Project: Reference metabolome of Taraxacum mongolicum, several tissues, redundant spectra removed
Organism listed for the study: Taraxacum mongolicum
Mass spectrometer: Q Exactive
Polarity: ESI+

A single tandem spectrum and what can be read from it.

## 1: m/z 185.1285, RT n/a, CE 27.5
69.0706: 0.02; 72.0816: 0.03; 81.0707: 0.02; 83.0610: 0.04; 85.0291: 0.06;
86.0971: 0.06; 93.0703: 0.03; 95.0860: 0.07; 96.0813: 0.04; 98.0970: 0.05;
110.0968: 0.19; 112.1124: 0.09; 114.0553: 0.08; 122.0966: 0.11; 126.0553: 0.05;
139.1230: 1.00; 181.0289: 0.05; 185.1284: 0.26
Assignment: Composition C9H17N2O2+; not identified further. Class: Carboxylic acids and derivatives. Estimated probability 0.99.
Peak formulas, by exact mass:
83.0610: C4H7N2+ loss of C5H10O2
85.0291: C4H5O2+ loss of C5H12N2
86.0971: C5H12N+ loss of C4H5NO2
95.0860: C7H11+ loss of C2H6N2O2
96.0813: C6H10N+ loss of C3H7NO2
98.0970: C6H12N+ loss of C3H5NO2
110.0968: C7H12N+ loss of C2H5NO2
112.1124: C7H14N+ loss of C2H3NO2
114.0553: C5H8NO2+ loss of C4H9N
122.0966: C8H12N+ loss of CH5NO2
126.0553: C6H8NO2+ loss of C3H9N
139.1230: C8H15N2+ loss of CH2O2
185.1284: C9H17N2O2+ precursor
